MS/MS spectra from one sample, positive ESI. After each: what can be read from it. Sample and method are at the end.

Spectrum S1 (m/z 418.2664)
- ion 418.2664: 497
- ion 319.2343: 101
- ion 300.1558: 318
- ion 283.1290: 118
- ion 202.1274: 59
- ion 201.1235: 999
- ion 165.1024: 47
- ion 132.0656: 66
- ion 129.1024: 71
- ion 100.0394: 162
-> Ion formula C18H36N5O6+; adduct and structure open. Estimated probability 1.00. It comes off at 67 s.

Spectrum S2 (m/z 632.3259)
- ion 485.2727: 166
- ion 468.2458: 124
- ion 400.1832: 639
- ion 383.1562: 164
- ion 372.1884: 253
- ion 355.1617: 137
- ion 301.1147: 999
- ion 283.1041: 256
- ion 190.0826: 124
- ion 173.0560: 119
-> C26H46N7O11+; most likely C26H45N7O11 as [M+H]+. No structure assigned. Estimated probability 0.91. It comes off at 97 s.

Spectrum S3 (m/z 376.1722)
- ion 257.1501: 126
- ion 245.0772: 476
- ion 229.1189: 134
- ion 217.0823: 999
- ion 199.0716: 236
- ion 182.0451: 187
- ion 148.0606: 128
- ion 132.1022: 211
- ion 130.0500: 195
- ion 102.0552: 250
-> C15H26N3O8+; most likely C15H25N3O8 as [M+H]+. No structure assigned. Estimated probability 0.97. It comes off at 62 s.

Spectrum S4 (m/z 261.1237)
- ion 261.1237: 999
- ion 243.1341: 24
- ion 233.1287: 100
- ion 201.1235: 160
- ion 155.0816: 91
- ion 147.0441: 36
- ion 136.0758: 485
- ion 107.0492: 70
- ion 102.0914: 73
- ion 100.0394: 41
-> [M+H]+ of C14H16N2O3: cyclo(tyrosyl-prolyl), O=C1NC(Cc2ccc(O)cc2)C(=O)N2CCCC12, or an isomer much like it. Class: Carboxylic acids and derivatives. Estimated probability 0.96. It comes off at 93 s.
Chance of each structure for C14H16N2O3 [M+H]+: cyclo(tyrosyl-prolyl), O=C1NC(Cc2ccc(O)cc2)C(=O)N2CCCC12, p=50%; something else, p=50%

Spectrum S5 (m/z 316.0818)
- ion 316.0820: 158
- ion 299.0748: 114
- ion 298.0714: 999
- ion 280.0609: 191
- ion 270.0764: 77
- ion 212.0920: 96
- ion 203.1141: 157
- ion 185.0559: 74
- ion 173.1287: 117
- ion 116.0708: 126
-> C16H14NO6+; most likely C16H13NO6 as [M+H]+. No structure assigned. Estimated probability 0.78. It comes off at 85 s.

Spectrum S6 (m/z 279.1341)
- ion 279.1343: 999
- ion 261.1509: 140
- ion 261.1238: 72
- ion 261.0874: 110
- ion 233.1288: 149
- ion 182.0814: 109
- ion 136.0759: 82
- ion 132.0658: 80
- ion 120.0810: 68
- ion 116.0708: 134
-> C14H19N2O4+; most likely C14H18N2O4 as [M+H]+. No structure assigned. Class: Carboxylic acids and derivatives. Estimated probability 0.97. It comes off at 38 s.
Chance of each structure for C14H18N2O4 [M+H]+: prolyltyrosine, O=C(O)C(Cc1ccc(O)cc1)NC(=O)C1CCCN1, p=43%; something else, p=57%

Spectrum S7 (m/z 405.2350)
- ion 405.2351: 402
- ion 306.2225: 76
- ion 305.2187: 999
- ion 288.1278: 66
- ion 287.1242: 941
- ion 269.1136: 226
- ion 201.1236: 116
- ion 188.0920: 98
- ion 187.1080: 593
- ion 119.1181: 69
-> C17H33N4O7+; most likely C17H32N4O7 as [M+H]+. No structure assigned. Class: Fatty Acyls. Estimated probability 0.99. It comes off at 57 s.
Chance of each structure for C17H32N4O7 [M+H]+: NCCCCCN(O)C(=O)CCC(=O)NCCCCN(O)C(=O)CCC(=O)O (in silico), p=18%; something else, p=82%

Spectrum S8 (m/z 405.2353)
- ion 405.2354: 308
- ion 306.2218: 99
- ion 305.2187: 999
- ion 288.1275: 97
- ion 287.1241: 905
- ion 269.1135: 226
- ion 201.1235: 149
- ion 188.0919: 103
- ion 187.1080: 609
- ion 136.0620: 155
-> C17H33N4O7+; most likely C17H32N4O7 as [M+H]+. No structure assigned. Class: Fatty Acyls. Estimated probability 0.98. It comes off at 52 s.
Chance of each structure for C17H32N4O7 [M+H]+: NCCCCCN(O)C(=O)CCC(=O)NCCCCN(O)C(=O)CCC(=O)O (in silico), p=18%; something else, p=82%

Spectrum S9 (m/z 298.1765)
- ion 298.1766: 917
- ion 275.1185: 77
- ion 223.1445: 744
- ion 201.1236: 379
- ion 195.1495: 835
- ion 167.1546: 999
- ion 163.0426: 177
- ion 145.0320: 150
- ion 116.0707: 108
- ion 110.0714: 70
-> Ion formula probably C14H24N3O4+. Estimated probability 0.52. It comes off at 92 s.

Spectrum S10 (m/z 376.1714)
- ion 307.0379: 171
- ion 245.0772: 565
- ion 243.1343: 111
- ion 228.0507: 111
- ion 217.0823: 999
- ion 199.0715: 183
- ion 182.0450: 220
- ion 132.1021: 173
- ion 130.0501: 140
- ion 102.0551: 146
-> C15H26N3O8+; most likely C15H25N3O8 as [M+H]+. No structure assigned. Estimated probability 0.99. It comes off at 71 s.

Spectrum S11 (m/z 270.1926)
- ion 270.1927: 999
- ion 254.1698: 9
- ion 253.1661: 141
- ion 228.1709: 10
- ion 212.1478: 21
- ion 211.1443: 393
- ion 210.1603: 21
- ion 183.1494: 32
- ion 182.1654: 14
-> C12H24N5O2+; most likely C12H23N5O2 as [M+H]+. No structure assigned. Class: Carboxylic acids and derivatives. Estimated probability 0.99. It comes off at 51 s.
Chance of each structure for C12H23N5O2 [M+H]+: cyclo(L-Leu-Arg), CC(C)CC1NC(=O)C(CCCNC(=N)N)NC1=O, p=43%; CCC(C)C1NC(=O)C(CCCNC(=N)N)NC1=O (in silico), p=4%; something else, p=53%

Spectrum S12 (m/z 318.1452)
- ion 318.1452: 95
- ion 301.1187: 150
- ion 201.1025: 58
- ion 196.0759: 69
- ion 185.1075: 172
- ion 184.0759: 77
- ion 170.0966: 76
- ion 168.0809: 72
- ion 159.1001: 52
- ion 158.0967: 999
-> C16H20N3O4+; most likely C16H19N3O4 as [M+H]+. No structure assigned. Class: Harmala alkaloids. Estimated probability 1.00. It comes off at 77 s.
Chance of each structure for C16H19N3O4 [M+H]+: CC1NC(C(=O)NC(CO)C(=O)O)Cc2c1[nH]c1ccccc21 (in silico), p=14%; something else, p=86%

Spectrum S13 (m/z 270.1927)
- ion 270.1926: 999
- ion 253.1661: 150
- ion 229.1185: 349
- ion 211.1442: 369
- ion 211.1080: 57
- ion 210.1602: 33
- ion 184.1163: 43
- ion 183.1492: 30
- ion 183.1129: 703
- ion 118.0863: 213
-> C12H24N5O2+; most likely C12H23N5O2 as [M+H]+. No structure assigned. Estimated probability 0.96. It comes off at 62 s.
Chance of each structure for C12H23N5O2 [M+H]+: cyclo(L-Leu-Arg), CC(C)CC1NC(=O)C(CCCNC(=N)N)NC1=O, p=50%; CCC(C)C1NC(=O)C(CCCNC(=N)N)NC1=O (in silico), p=6%; something else, p=44%

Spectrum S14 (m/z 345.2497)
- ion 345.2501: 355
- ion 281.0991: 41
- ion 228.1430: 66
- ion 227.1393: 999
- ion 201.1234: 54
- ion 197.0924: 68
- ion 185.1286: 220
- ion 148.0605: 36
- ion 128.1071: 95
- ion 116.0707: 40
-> C16H33N4O4+; most likely C16H32N4O4 as [M+H]+. No structure assigned. Estimated probability 0.95. It comes off at 47 s.
Chance of each structure for C16H32N4O4 [M+H]+: CC(=O)NCCCCCNC(=O)CCC(=O)N(O)CCCCCN (in silico), p=19%; something else, p=81%

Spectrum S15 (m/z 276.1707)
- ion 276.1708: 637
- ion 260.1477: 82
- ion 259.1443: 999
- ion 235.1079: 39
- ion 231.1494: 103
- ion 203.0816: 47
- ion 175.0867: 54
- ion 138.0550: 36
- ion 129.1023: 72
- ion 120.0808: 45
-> C15H22N3O2+; most likely C15H21N3O2 as [M+H]+. No structure assigned. Class: Carboxylic acids and derivatives. Estimated probability 0.72. It comes off at 36 s.
Chance of each structure for C15H21N3O2 [M+H]+: 3-(4-aminobutyl)-6-benzylpiperazine-2,5-dione, NCCCCC1NC(=O)C(Cc2ccccc2)NC1=O, p=39%; something else, p=61%

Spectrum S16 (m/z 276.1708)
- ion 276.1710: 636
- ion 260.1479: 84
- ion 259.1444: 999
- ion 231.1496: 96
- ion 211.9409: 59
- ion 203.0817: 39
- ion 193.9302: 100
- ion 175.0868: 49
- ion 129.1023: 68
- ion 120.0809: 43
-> C15H22N3O2+; most likely C15H21N3O2 as [M+H]+. No structure assigned. Class: Carboxylic acids and derivatives. Estimated probability 0.71. It comes off at 61 s.
Chance of each structure for C15H21N3O2 [M+H]+: 3-(4-aminobutyl)-6-benzylpiperazine-2,5-dione, NCCCCC1NC(=O)C(Cc2ccccc2)NC1=O, p=39%; something else, p=61%

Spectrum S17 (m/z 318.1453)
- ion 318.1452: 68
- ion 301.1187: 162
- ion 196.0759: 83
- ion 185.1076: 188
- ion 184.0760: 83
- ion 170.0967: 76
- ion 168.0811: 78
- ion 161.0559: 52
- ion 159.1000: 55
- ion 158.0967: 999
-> C16H20N3O4+; most likely C16H19N3O4 as [M+H]+. No structure assigned. Class: Harmala alkaloids. Estimated probability 0.99. It comes off at 82 s.
Chance of each structure for C16H19N3O4 [M+H]+: CC1NC(C(=O)NC(CO)C(=O)O)Cc2c1[nH]c1ccccc21 (in silico), p=14%; something else, p=86%

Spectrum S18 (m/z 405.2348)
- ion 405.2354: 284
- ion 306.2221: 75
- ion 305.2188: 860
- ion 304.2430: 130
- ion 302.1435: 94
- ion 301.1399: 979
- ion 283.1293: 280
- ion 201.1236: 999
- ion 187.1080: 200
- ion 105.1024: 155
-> C17H33N4O7+; most likely C17H32N4O7 as [M+H]+. No structure assigned. Class: Fatty Acyls. Estimated probability 1.00. It comes off at 74 s.
Chance of each structure for C17H32N4O7 [M+H]+: NCCCCN(O)C(=O)CCC(=O)NCCCCCN(O)C(=O)CCC(=O)O (in silico), p=16%; something else, p=84%

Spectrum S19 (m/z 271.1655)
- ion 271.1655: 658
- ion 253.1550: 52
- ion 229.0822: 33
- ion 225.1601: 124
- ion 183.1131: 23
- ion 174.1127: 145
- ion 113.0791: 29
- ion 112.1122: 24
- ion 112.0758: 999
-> C13H23N2O4+; most likely C13H22N2O4 as [M+H]+. No structure assigned. Class: Carboxylic acids and derivatives. Estimated probability 0.98. It comes off at 93 s.

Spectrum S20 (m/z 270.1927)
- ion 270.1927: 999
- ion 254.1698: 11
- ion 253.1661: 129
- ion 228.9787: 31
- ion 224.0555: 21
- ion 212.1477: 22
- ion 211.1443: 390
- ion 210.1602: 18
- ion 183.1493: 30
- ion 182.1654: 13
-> C12H24N5O2+; most likely C12H23N5O2 as [M+H]+. No structure assigned. Estimated probability 0.99. It comes off at 41 s.
Chance of each structure for C12H23N5O2 [M+H]+: cyclo(L-Leu-Arg), CC(C)CC1NC(=O)C(CCCNC(=N)N)NC1=O, p=43%; CCC(C)C1NC(=O)C(CCCNC(=N)N)NC1=O (in silico), p=4%; something else, p=53%

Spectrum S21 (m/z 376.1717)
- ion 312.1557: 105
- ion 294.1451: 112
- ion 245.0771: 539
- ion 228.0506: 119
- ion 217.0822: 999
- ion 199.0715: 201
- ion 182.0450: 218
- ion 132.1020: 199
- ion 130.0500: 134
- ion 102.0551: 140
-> C15H26N3O8+; most likely C15H25N3O8 as [M+H]+. No structure assigned. Estimated probability 1.00. It comes off at 76 s.

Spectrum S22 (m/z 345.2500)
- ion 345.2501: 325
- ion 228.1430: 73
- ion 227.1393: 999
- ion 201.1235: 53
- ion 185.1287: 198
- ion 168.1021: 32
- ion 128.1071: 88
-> C16H33N4O4+; most likely C16H32N4O4 as [M+H]+. No structure assigned. Estimated probability 0.97. It comes off at 53 s.
Chance of each structure for C16H32N4O4 [M+H]+: CC(=O)NCCCCCNC(=O)CCC(=O)N(O)CCCCCN (in silico), p=19%; something else, p=81%

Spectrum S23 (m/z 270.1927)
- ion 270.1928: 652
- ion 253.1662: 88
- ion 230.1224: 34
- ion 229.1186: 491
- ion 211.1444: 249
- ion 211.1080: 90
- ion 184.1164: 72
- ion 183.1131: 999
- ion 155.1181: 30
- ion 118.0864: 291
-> C12H24N5O2+; most likely C12H23N5O2 as [M+H]+. No structure assigned. Class: Carboxylic acids and derivatives. Estimated probability 0.96. It comes off at 56 s.
Chance of each structure for C12H23N5O2 [M+H]+: cyclo(L-Leu-Arg), CC(C)CC1NC(=O)C(CCCNC(=N)N)NC1=O, p=50%; CCC(C)C1NC(=O)C(CCCNC(=N)N)NC1=O (in silico), p=6%; something else, p=44%

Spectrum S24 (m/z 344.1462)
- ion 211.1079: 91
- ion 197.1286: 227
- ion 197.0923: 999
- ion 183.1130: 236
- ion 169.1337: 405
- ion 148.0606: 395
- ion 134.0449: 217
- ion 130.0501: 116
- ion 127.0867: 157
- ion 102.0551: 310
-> C14H22N3O7+; most likely C14H21N3O7 as [M+H]+. No structure assigned. Estimated probability 0.96. It comes off at 40 s.

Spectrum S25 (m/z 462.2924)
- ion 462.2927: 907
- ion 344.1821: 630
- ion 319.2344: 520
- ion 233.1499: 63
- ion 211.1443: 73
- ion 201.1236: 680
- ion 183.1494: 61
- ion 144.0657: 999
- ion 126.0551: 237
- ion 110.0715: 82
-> C20H40N5O7+; most likely C20H39N5O7 as [M+H]+. No structure assigned. Estimated probability 0.99. It comes off at 82 s.
Chance of each structure for C20H39N5O7 [M+H]+: NCCCCCN(O)C(=O)CCC(=O)NCCCCCN(O)C(=O)CCC(=O)NCCO (in silico), p=16%; something else, p=84%

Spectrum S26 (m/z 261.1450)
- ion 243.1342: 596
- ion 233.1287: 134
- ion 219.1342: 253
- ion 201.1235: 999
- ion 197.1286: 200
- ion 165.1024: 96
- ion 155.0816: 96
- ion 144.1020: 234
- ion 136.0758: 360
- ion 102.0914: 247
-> Ion formula C11H21N2O5+; adduct and structure open. Class: Fatty Acyls. Estimated probability 1.00. It comes off at 87 s.

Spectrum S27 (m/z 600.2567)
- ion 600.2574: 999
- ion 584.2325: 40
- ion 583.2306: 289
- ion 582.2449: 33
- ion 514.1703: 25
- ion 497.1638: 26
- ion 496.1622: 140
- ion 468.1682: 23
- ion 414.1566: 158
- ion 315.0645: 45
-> Level 4: C32H34FN7O2S | [M+H]+. It comes off at 89 s.

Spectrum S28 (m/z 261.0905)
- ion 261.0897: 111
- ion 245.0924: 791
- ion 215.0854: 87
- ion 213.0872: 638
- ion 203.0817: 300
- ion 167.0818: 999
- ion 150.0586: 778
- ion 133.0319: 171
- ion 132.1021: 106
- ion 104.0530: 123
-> C10H17N2O4S+; most likely C10H16N2O4S as [M+H]+. No structure assigned. Estimated probability 0.94. It comes off at 71 s.

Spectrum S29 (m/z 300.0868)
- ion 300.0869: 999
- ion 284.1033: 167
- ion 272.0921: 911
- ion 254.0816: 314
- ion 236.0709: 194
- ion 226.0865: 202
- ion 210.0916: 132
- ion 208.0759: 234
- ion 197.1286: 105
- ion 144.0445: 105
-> C16H14NO5+; most likely C16H13NO5 as [M+H]+. No structure assigned. Estimated probability 0.85. It comes off at 104 s.

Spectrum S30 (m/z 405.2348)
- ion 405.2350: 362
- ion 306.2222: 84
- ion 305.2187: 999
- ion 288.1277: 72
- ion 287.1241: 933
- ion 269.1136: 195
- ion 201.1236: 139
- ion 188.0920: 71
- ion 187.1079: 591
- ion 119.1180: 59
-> C17H33N4O7+; most likely C17H32N4O7 as [M+H]+. No structure assigned. Class: Fatty Acyls. Estimated probability 0.99. It comes off at 62 s.
Chance of each structure for C17H32N4O7 [M+H]+: NCCCCCN(O)C(=O)CCC(=O)NCCCCN(O)C(=O)CCC(=O)O (in silico), p=18%; something else, p=82%

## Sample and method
Species: Flavobacterium sp. FV08
Mass spectrometer: Q Exactive
Sample: extract: methanol-water (1:1); method: C18 reverse phase, positive mode, Q Exactive; strain: Flavobacterium sp. FV08; material: culture supernatant; medium: R2A
Data set: Populus trees 153 microbial isolates
MassIVE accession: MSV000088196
